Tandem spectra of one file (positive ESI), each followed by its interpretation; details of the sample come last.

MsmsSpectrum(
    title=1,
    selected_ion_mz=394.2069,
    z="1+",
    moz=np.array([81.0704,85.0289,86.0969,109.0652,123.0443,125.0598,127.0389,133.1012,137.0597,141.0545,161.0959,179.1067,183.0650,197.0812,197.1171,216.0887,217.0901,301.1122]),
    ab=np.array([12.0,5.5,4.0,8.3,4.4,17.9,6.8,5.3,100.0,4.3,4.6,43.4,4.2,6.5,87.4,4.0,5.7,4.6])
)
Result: Likely formula C17H28O9 ([M+NH4]+, ion C17H32NO9+). CE 27.5.
Peak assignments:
- m/z 197.1171 C11H17O3+
- m/z 197.0812 C10H13O4+
- m/z 183.0650 C9H11O4+
- m/z 179.1067 C11H15O2+
- m/z 161.0959 C11H13O+
- m/z 141.0545 C7H9O3+
- m/z 137.0597 C8H9O2+
- m/z 133.1012 C10H13+
- m/z 127.0389 C6H7O3+
- m/z 125.0598 C7H9O2+
- m/z 123.0443 C7H7O2+
- m/z 109.0652 C7H9O+
- m/z 85.0289 C4H5O2+
- m/z 81.0704 C6H9+

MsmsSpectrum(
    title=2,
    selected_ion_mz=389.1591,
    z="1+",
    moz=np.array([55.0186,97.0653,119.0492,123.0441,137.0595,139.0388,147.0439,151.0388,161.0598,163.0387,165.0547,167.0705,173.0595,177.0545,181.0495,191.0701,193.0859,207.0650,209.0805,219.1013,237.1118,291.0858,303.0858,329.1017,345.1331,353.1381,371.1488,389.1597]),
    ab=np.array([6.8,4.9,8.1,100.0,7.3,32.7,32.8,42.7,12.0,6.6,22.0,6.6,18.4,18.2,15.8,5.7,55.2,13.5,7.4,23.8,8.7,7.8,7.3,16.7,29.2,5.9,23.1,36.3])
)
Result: Composition C21H25O7+; not identified further. CE 27.5.
Peak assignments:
- m/z 389.1597 C21H25O7+ (precursor)
- m/z 371.1488 C21H23O6+ (H2O lost)
- m/z 353.1381 C21H21O5+ (2 H2O lost)
- m/z 345.1331 C19H21O6+ (C2H4O lost)
- m/z 329.1017 C18H17O6+ (C3H8O lost)
- m/z 303.0858 C16H15O6+ (C5H10O lost)
- m/z 291.0858 C15H15O6+ (C6H10O lost)
- m/z 237.1118 C13H17O4+
- m/z 219.1013 C13H15O3+
- m/z 209.0805 C11H13O4+
- m/z 207.0650 C11H11O4+
- m/z 193.0859 C11H13O3+
- m/z 191.0701 C11H11O3+
- m/z 181.0495 C9H9O4+
- m/z 177.0545 C10H9O3+
- m/z 173.0595 C11H9O2+
- m/z 167.0705 C9H11O3+
- m/z 165.0547 C9H9O3+
- m/z 163.0387 C9H7O3+
- m/z 161.0598 C10H9O2+
- m/z 151.0388 C8H7O3+
- m/z 147.0439 C9H7O2+
- m/z 139.0388 C7H7O3+
- m/z 137.0595 C8H9O2+
- m/z 123.0441 C7H7O2+
- m/z 119.0492 C8H7O+
- m/z 97.0653 C6H9O+
- m/z 55.0186 C3H3O+

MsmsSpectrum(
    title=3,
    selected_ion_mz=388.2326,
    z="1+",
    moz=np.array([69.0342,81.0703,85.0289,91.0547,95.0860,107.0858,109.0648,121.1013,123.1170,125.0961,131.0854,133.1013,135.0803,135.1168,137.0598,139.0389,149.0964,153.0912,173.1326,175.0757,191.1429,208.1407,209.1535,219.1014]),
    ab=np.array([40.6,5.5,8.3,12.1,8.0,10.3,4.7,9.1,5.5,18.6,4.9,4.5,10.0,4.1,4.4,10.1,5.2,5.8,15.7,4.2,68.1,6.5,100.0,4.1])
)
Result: Likely formula C19H30O7 ([M+NH4]+, ion C19H34NO7+). CE 27.5.
Peak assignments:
- m/z 209.1535 C13H21O2+
- m/z 191.1429 C13H19O+
- m/z 175.0757 C11H11O2+
- m/z 173.1326 C13H17+
- m/z 153.0912 C9H13O2+
- m/z 149.0964 C10H13O+
- m/z 139.0389 C7H7O3+
- m/z 137.0598 C8H9O2+
- m/z 135.1168 C10H15+
- m/z 135.0803 C9H11O+
- m/z 133.1013 C10H13+
- m/z 131.0854 C10H11+
- m/z 125.0961 C8H13O+
- m/z 123.1170 C9H15+
- m/z 121.1013 C9H13+
- m/z 109.0648 C7H9O+
- m/z 107.0858 C8H11+
- m/z 95.0860 C7H11+
- m/z 91.0547 C7H7+
- m/z 85.0289 C4H5O2+
- m/z 81.0703 C6H9+
- m/z 69.0342 C4H5O+

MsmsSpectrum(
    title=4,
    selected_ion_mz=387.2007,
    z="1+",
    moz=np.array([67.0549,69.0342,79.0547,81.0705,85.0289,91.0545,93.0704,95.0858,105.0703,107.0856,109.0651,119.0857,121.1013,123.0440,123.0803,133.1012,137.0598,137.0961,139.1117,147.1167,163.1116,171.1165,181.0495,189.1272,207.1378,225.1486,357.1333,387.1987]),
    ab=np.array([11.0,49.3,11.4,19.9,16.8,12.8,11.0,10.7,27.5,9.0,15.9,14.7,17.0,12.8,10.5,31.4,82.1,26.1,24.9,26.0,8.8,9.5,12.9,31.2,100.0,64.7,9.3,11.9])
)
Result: Likely formula C19H30O8 ([M+H]+, ion C19H31O8+). CE 27.5.
Peak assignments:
- m/z 387.1987 C19H31O8+ (precursor)
- m/z 225.1486 C13H21O3+
- m/z 207.1378 C13H19O2+
- m/z 189.1272 C13H17O+
- m/z 181.0495 C9H9O4+
- m/z 171.1165 C13H15+
- m/z 163.1116 C11H15O+
- m/z 147.1167 C11H15+
- m/z 139.1117 C9H15O+
- m/z 137.0961 C9H13O+
- m/z 137.0598 C8H9O2+
- m/z 133.1012 C10H13+
- m/z 123.0803 C8H11O+
- m/z 123.0440 C7H7O2+
- m/z 121.1013 C9H13+
- m/z 119.0857 C9H11+
- m/z 109.0651 C7H9O+
- m/z 107.0856 C8H11+
- m/z 105.0703 C8H9+
- m/z 95.0858 C7H11+
- m/z 93.0704 C7H9+
- m/z 91.0545 C7H7+
- m/z 85.0289 C4H5O2+
- m/z 81.0705 C6H9+
- m/z 79.0547 C6H7+
- m/z 69.0342 C4H5O+
- m/z 67.0549 C5H7+

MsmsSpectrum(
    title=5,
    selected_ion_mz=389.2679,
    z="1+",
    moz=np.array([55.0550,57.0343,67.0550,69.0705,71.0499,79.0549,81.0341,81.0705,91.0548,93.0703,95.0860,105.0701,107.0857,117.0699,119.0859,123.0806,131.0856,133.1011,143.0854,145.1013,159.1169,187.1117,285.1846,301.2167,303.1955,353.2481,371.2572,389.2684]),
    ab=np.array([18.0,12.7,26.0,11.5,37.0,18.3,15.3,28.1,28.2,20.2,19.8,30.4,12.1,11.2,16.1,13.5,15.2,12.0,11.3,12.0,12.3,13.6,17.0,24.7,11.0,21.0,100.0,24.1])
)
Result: Composition C24H37O4+; not identified further. CE 27.5.
Peak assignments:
- m/z 389.2684 C24H37O4+ (precursor)
- m/z 371.2572 C24H35O3+ (H2O lost)
- m/z 353.2481 C24H33O2+ (2 H2O lost)
- m/z 303.1955 C19H27O3+ (C5H10O lost)
- m/z 301.2167 C20H29O2+ (C4H8O2 lost)
- m/z 285.1846 C19H25O2+
- m/z 187.1117 C13H15O+
- m/z 159.1169 C12H15+
- m/z 145.1013 C11H13+
- m/z 143.0854 C11H11+
- m/z 133.1011 C10H13+
- m/z 131.0856 C10H11+
- m/z 123.0806 C8H11O+
- m/z 119.0859 C9H11+
- m/z 117.0699 C9H9+
- m/z 107.0857 C8H11+
- m/z 105.0701 C8H9+
- m/z 95.0860 C7H11+
- m/z 93.0703 C7H9+
- m/z 91.0548 C7H7+
- m/z 81.0705 C6H9+
- m/z 81.0341 C5H5O+
- m/z 79.0549 C6H7+
- m/z 71.0499 C4H7O+
- m/z 69.0705 C5H9+
- m/z 67.0550 C5H7+
- m/z 57.0343 C3H5O+
- m/z 55.0550 C4H7+

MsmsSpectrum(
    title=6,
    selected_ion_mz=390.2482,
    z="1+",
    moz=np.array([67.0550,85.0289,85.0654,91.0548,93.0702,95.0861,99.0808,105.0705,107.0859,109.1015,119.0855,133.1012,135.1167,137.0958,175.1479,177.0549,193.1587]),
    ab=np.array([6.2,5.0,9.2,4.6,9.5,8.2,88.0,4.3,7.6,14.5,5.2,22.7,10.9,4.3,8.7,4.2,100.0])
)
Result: Likely formula C19H32O7 ([M+NH4]+, ion C19H36NO7+). CE 27.5.
Peak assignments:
- m/z 193.1587 C13H21O+
- m/z 177.0549 C10H9O3+
- m/z 175.1479 C13H19+
- m/z 137.0958 C9H13O+
- m/z 135.1167 C10H15+
- m/z 133.1012 C10H13+
- m/z 119.0855 C9H11+
- m/z 109.1015 C8H13+
- m/z 107.0859 C8H11+
- m/z 105.0705 C8H9+
- m/z 99.0808 C6H11O+
- m/z 95.0861 C7H11+
- m/z 93.0702 C7H9+
- m/z 91.0548 C7H7+
- m/z 85.0654 C5H9O+
- m/z 85.0289 C4H5O2+
- m/z 67.0550 C5H7+

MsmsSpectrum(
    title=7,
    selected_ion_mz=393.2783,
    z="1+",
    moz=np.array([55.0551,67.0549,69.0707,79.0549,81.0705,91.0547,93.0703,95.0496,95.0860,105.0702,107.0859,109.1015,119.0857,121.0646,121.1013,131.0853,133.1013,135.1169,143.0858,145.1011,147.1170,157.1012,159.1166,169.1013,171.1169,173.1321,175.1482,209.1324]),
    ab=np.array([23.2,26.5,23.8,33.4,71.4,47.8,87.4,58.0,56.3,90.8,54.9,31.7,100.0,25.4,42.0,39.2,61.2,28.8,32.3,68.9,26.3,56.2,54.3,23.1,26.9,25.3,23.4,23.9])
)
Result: Composition C27H37O2+; not identified further. Class: Prenol lipids. CE 27.5.
Peak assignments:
- m/z 209.1324 C16H17+
- m/z 175.1482 C13H19+
- m/z 173.1321 C13H17+
- m/z 171.1169 C13H15+
- m/z 169.1013 C13H13+
- m/z 159.1166 C12H15+
- m/z 157.1012 C12H13+
- m/z 147.1170 C11H15+
- m/z 145.1011 C11H13+
- m/z 143.0858 C11H11+
- m/z 135.1169 C10H15+
- m/z 133.1013 C10H13+
- m/z 131.0853 C10H11+
- m/z 121.1013 C9H13+
- m/z 121.0646 C8H9O+
- m/z 119.0857 C9H11+
- m/z 109.1015 C8H13+
- m/z 107.0859 C8H11+
- m/z 105.0702 C8H9+
- m/z 95.0860 C7H11+
- m/z 95.0496 C6H7O+
- m/z 93.0703 C7H9+
- m/z 91.0547 C7H7+
- m/z 81.0705 C6H9+
- m/z 79.0549 C6H7+
- m/z 69.0707 C5H9+
- m/z 67.0549 C5H7+
- m/z 55.0551 C4H7+

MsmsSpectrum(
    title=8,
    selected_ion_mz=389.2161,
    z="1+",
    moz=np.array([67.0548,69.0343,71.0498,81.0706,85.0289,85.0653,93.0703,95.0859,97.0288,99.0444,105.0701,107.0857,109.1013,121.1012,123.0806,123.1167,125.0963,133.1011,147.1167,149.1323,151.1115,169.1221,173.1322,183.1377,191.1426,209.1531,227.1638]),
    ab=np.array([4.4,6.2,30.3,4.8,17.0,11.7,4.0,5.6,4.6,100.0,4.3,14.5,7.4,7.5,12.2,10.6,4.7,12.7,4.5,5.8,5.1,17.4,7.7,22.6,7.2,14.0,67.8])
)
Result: Likely formula C19H32O8 ([M+H]+, ion C19H33O8+). CE 27.5.
Peak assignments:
- m/z 227.1638 C13H23O3+
- m/z 209.1531 C13H21O2+
- m/z 191.1426 C13H19O+
- m/z 183.1377 C11H19O2+
- m/z 173.1322 C13H17+
- m/z 169.1221 C10H17O2+
- m/z 151.1115 C10H15O+
- m/z 149.1323 C11H17+
- m/z 147.1167 C11H15+
- m/z 133.1011 C10H13+
- m/z 125.0963 C8H13O+
- m/z 123.1167 C9H15+
- m/z 123.0806 C8H11O+
- m/z 121.1012 C9H13+
- m/z 109.1013 C8H13+
- m/z 107.0857 C8H11+
- m/z 105.0701 C8H9+
- m/z 99.0444 C5H7O2+
- m/z 97.0288 C5H5O2+
- m/z 95.0859 C7H11+
- m/z 93.0703 C7H9+
- m/z 85.0653 C5H9O+
- m/z 85.0289 C4H5O2+
- m/z 81.0706 C6H9+
- m/z 71.0498 C4H7O+
- m/z 69.0343 C4H5O+
- m/z 67.0548 C5H7+

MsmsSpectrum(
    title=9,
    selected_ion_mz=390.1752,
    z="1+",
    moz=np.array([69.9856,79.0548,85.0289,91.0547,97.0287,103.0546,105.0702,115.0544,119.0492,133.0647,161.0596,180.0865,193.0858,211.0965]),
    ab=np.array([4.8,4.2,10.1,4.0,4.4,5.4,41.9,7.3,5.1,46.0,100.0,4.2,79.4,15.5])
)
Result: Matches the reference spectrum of Syringin. Formula C17H24O9, ion [M+NH4]+, structure COc1cc(C=CCO)cc(OC)c1OC1OC(CO)C(O)C(O)C1O. A positional isomer or stereoisomer could give the same spectrum. Class: Organic oxygen compounds / Organooxygen compounds. CE 27.5.
Peak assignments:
- m/z 211.0965 C11H15O4+
- m/z 193.0858 C11H13O3+
- m/z 180.0865 C6H14NO5+
- m/z 161.0596 C10H9O2+
- m/z 133.0647 C9H9O+
- m/z 119.0492 C8H7O+
- m/z 115.0544 C9H7+
- m/z 105.0702 C8H9+
- m/z 103.0546 C8H7+
- m/z 97.0287 C5H5O2+
- m/z 91.0547 C7H7+
- m/z 85.0289 C4H5O2+
- m/z 79.0548 C6H7+

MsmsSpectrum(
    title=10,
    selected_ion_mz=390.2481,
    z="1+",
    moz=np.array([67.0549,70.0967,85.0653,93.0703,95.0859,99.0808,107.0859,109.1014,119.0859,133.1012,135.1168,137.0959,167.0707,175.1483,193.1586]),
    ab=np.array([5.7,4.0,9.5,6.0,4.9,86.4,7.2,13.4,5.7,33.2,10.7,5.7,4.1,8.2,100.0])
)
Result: Likely formula C19H32O7 ([M+NH4]+, ion C19H36NO7+). CE 27.5.
Peak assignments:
- m/z 193.1586 C13H21O+
- m/z 175.1483 C13H19+
- m/z 167.0707 C9H11O3+
- m/z 137.0959 C9H13O+
- m/z 135.1168 C10H15+
- m/z 133.1012 C10H13+
- m/z 119.0859 C9H11+
- m/z 109.1014 C8H13+
- m/z 107.0859 C8H11+
- m/z 99.0808 C6H11O+
- m/z 95.0859 C7H11+
- m/z 93.0703 C7H9+
- m/z 85.0653 C5H9O+
- m/z 67.0549 C5H7+

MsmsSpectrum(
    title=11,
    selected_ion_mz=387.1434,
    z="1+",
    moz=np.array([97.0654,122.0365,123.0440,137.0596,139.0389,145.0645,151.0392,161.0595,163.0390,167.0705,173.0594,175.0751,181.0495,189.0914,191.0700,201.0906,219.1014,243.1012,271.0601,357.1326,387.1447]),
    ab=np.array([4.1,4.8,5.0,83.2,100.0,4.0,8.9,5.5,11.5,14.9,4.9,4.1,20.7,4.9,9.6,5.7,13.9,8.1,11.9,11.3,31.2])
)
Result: Composition C21H23O7+; not identified further. CE 27.5.
Peak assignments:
- m/z 387.1447 C21H23O7+ (precursor)
- m/z 357.1326 C20H21O6+ (CH2O lost)
- m/z 271.0601 C15H11O5+
- m/z 243.1012 C15H15O3+
- m/z 219.1014 C13H15O3+
- m/z 201.0906 C13H13O2+
- m/z 191.0700 C11H11O3+
- m/z 189.0914 C12H13O2+
- m/z 181.0495 C9H9O4+
- m/z 175.0751 C11H11O2+
- m/z 173.0594 C11H9O2+
- m/z 167.0705 C9H11O3+
- m/z 163.0390 C9H7O3+
- m/z 161.0595 C10H9O2+
- m/z 151.0392 C8H7O3+
- m/z 145.0645 C10H9O+
- m/z 139.0389 C7H7O3+
- m/z 137.0596 C8H9O2+
- m/z 123.0440 C7H7O2+
- m/z 97.0654 C6H9O+

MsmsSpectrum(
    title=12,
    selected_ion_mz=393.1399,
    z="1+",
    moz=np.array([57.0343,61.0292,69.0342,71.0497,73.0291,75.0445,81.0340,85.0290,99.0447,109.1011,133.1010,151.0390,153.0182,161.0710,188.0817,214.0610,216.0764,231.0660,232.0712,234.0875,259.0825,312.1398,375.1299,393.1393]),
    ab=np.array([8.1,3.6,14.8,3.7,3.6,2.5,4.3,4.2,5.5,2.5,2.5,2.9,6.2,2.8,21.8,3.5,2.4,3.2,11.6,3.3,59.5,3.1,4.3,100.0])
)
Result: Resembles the [M+H]+ spectrum of Riboflavin (Cc1cc2nc3c(=O)[nH]c(=O)nc-3n(CC(O)C(O)C(O)CO)c2cc1C, m/z 377.1456); the precursor differs by +O. Ion C17H21N4O7+, neutral C17H20N4O7. The link is tentative. CE 27.5.
Peak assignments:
- m/z 393.1393 C17H21N4O7+ (precursor)
- m/z 375.1299 C17H19N4O6+ (H2O lost)
- m/z 259.0825 C12H11N4O3+
- m/z 234.0875 C11H12N3O3+
- m/z 232.0712 C11H10N3O3+
- m/z 216.0764 C11H10N3O2+
- m/z 214.0610 C11H8N3O2+
- m/z 188.0817 C10H10N3O+
- m/z 161.0710 C9H9N2O+
- m/z 99.0447 C5H7O2+
- m/z 85.0290 C4H5O2+
- m/z 81.0340 C5H5O+
- m/z 75.0445 C3H7O2+
- m/z 73.0291 C3H5O2+
- m/z 71.0497 C4H7O+
- m/z 69.0342 C4H5O+
- m/z 61.0292 C2H5O2+
- m/z 57.0343 C3H5O+

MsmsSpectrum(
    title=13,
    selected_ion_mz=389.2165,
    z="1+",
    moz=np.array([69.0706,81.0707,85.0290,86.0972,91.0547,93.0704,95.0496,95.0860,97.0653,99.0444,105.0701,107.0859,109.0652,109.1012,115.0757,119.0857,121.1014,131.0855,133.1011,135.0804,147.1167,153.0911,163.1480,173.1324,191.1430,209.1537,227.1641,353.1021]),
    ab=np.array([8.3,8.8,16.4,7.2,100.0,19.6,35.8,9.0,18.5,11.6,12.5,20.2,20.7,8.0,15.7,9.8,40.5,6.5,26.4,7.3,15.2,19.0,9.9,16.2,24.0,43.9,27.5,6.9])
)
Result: Likely formula C19H32O8 ([M+H]+, ion C19H33O8+). CE 27.5.
Peak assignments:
- m/z 227.1641 C13H23O3+
- m/z 209.1537 C13H21O2+
- m/z 191.1430 C13H19O+
- m/z 173.1324 C13H17+
- m/z 163.1480 C12H19+
- m/z 153.0911 C9H13O2+
- m/z 147.1167 C11H15+
- m/z 135.0804 C9H11O+
- m/z 133.1011 C10H13+
- m/z 131.0855 C10H11+
- m/z 121.1014 C9H13+
- m/z 119.0857 C9H11+
- m/z 115.0757 C6H11O2+
- m/z 109.1012 C8H13+
- m/z 109.0652 C7H9O+
- m/z 107.0859 C8H11+
- m/z 105.0701 C8H9+
- m/z 99.0444 C5H7O2+
- m/z 97.0653 C6H9O+
- m/z 95.0860 C7H11+
- m/z 95.0496 C6H7O+
- m/z 93.0704 C7H9+
- m/z 91.0547 C7H7+
- m/z 85.0290 C4H5O2+
- m/z 81.0707 C6H9+
- m/z 69.0706 C5H9+

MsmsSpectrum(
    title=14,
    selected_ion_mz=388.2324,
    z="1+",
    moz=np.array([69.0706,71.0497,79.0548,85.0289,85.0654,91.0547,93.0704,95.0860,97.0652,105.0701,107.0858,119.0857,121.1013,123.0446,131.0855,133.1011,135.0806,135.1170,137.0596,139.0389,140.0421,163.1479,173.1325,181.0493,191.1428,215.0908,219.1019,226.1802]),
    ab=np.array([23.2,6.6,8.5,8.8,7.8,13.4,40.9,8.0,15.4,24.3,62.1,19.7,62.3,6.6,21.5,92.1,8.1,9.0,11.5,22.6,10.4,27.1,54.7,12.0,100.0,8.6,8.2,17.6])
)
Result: Likely formula C19H30O7 ([M+NH4]+, ion C19H34NO7+). CE 27.5.
Chance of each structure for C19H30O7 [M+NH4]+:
- CC(=O)C=CC1C(C)=CC(OC2OC(CO)C(O)C(O)C2O)CC1(C)C: 16%
- something else: 84%
Peak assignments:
- m/z 226.1802 C13H24NO2+
- m/z 215.0908 C10H15O5+
- m/z 191.1428 C13H19O+
- m/z 181.0493 C9H9O4+
- m/z 173.1325 C13H17+
- m/z 163.1479 C12H19+
- m/z 139.0389 C7H7O3+
- m/z 137.0596 C8H9O2+
- m/z 135.1170 C10H15+
- m/z 135.0806 C9H11O+
- m/z 133.1011 C10H13+
- m/z 131.0855 C10H11+
- m/z 123.0446 C7H7O2+
- m/z 121.1013 C9H13+
- m/z 119.0857 C9H11+
- m/z 107.0858 C8H11+
- m/z 105.0701 C8H9+
- m/z 97.0652 C6H9O+
- m/z 95.0860 C7H11+
- m/z 93.0704 C7H9+
- m/z 91.0547 C7H7+
- m/z 85.0654 C5H9O+
- m/z 85.0289 C4H5O2+
- m/z 79.0548 C6H7+
- m/z 71.0497 C4H7O+
- m/z 69.0706 C5H9+

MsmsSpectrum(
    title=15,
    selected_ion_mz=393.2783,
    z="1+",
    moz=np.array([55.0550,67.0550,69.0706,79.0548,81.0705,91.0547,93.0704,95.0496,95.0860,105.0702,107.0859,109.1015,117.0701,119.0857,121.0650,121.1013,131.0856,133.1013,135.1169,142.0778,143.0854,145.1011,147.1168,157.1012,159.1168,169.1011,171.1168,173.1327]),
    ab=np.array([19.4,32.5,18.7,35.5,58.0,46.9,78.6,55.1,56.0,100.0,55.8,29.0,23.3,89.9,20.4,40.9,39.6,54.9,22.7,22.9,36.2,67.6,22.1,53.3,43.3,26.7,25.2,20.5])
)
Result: Composition C27H37O2+; not identified further. Class: Prenol lipids. CE 27.5.
Peak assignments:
- m/z 173.1327 C13H17+
- m/z 171.1168 C13H15+
- m/z 169.1011 C13H13+
- m/z 159.1168 C12H15+
- m/z 157.1012 C12H13+
- m/z 147.1168 C11H15+
- m/z 145.1011 C11H13+
- m/z 143.0854 C11H11+
- m/z 142.0778 C11H10+•
- m/z 135.1169 C10H15+
- m/z 133.1013 C10H13+
- m/z 131.0856 C10H11+
- m/z 121.1013 C9H13+
- m/z 121.0650 C8H9O+
- m/z 119.0857 C9H11+
- m/z 117.0701 C9H9+
- m/z 109.1015 C8H13+
- m/z 107.0859 C8H11+
- m/z 105.0702 C8H9+
- m/z 95.0860 C7H11+
- m/z 95.0496 C6H7O+
- m/z 93.0704 C7H9+
- m/z 91.0547 C7H7+
- m/z 81.0705 C6H9+
- m/z 79.0548 C6H7+
- m/z 69.0706 C5H9+
- m/z 67.0550 C5H7+
- m/z 55.0550 C4H7+

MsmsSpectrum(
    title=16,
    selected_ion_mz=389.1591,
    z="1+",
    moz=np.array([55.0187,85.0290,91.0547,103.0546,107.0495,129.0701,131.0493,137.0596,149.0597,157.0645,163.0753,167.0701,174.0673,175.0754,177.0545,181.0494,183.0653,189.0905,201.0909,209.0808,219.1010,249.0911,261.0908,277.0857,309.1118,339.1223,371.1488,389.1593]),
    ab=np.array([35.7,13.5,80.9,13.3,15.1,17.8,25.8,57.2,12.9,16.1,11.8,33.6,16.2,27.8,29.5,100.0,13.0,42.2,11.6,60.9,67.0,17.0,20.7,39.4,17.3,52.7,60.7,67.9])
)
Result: Composition C21H25O7+; not identified further. Class: Furanoid lignans. CE 27.5.
Peak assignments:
- m/z 389.1593 C21H25O7+ (precursor)
- m/z 371.1488 C21H23O6+ (H2O lost)
- m/z 339.1223 C20H19O5+ (CH6O2 lost)
- m/z 309.1118 C19H17O4+ (C2H8O3 lost)
- m/z 277.0857 C18H13O3+
- m/z 261.0908 C18H13O2+
- m/z 219.1010 C13H15O3+
- m/z 209.0808 C11H13O4+
- m/z 201.0909 C13H13O2+
- m/z 189.0905 C12H13O2+
- m/z 183.0653 C9H11O4+
- m/z 181.0494 C9H9O4+
- m/z 177.0545 C10H9O3+
- m/z 175.0754 C11H11O2+
- m/z 174.0673 C11H10O2+•
- m/z 167.0701 C9H11O3+
- m/z 163.0753 C10H11O2+
- m/z 157.0645 C11H9O+
- m/z 149.0597 C9H9O2+
- m/z 137.0596 C8H9O2+
- m/z 131.0493 C9H7O+
- m/z 129.0701 C10H9+
- m/z 107.0495 C7H7O+
- m/z 103.0546 C8H7+
- m/z 91.0547 C7H7+
- m/z 85.0290 C4H5O2+
- m/z 55.0187 C3H3O+

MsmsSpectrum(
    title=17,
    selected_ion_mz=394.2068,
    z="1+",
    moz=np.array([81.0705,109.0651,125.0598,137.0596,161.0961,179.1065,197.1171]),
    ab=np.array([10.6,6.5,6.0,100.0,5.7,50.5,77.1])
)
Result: Likely formula C17H28O9 ([M+NH4]+, ion C17H32NO9+). CE 27.5.
Peak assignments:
- m/z 197.1171 C11H17O3+
- m/z 179.1065 C11H15O2+
- m/z 161.0961 C11H13O+
- m/z 137.0596 C8H9O2+
- m/z 125.0598 C7H9O2+
- m/z 109.0651 C7H9O+
- m/z 81.0705 C6H9+

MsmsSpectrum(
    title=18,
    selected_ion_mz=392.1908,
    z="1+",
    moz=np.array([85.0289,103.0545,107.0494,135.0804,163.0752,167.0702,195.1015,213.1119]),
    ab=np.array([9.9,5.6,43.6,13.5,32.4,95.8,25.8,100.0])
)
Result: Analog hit: Dihydroconiferin | COc1cc(CCCO)ccc1OC1OC(CO)C(O)C(O)C1O | [M+NH4]+ | delta +30.0106 | +CH2O. That gives C17H26O9 ([M+NH4]+). Treat the relationship as a lead only. CE 27.5.
Peak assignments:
- m/z 213.1119 C11H17O4+
- m/z 195.1015 C11H15O3+
- m/z 167.0702 C9H11O3+
- m/z 163.0752 C10H11O2+
- m/z 135.0804 C9H11O+
- m/z 103.0545 C8H7+
- m/z 85.0289 C4H5O2+

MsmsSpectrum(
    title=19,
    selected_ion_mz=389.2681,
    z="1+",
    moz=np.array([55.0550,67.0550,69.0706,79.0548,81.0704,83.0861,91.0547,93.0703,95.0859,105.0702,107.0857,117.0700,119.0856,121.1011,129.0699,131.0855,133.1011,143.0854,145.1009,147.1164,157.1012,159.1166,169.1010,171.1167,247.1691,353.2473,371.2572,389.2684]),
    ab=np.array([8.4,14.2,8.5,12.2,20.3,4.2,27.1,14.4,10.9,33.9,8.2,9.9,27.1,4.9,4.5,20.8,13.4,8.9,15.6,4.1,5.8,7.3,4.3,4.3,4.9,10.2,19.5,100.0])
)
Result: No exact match. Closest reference: FA 20:5;O ([M+H-H2O]+ 301.2162), shifted by +88.0524 (+C4H8O2). That gives C24H37O4+. The formula is firmer than the structure. CE 27.5.
Peak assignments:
- m/z 389.2684 C24H37O4+ (precursor)
- m/z 371.2572 C24H35O3+ (H2O lost)
- m/z 353.2473 C24H33O2+ (2 H2O lost)
- m/z 247.1691 C16H23O2+
- m/z 171.1167 C13H15+
- m/z 169.1010 C13H13+
- m/z 159.1166 C12H15+
- m/z 157.1012 C12H13+
- m/z 147.1164 C11H15+
- m/z 145.1009 C11H13+
- m/z 143.0854 C11H11+
- m/z 133.1011 C10H13+
- m/z 131.0855 C10H11+
- m/z 129.0699 C10H9+
- m/z 121.1011 C9H13+
- m/z 119.0856 C9H11+
- m/z 117.0700 C9H9+
- m/z 107.0857 C8H11+
- m/z 105.0702 C8H9+
- m/z 95.0859 C7H11+
- m/z 93.0703 C7H9+
- m/z 91.0547 C7H7+
- m/z 83.0861 C6H11+
- m/z 81.0704 C6H9+
- m/z 79.0548 C6H7+
- m/z 69.0706 C5H9+
- m/z 67.0550 C5H7+
- m/z 55.0550 C4H7+

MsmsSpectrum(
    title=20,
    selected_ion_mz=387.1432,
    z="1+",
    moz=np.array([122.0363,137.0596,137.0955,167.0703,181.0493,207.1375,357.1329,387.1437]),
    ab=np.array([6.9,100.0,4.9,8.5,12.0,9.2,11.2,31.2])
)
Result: Tentative composition C21H23O7+. CE 27.5.
Peak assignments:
- m/z 387.1437 C21H23O7+ (precursor)
- m/z 357.1329 C20H21O6+ (CH2O lost)
- m/z 207.1375 C13H19O2+
- m/z 181.0493 C9H9O4+
- m/z 167.0703 C9H11O3+
- m/z 137.0955 C9H13O+
- m/z 137.0596 C8H9O2+
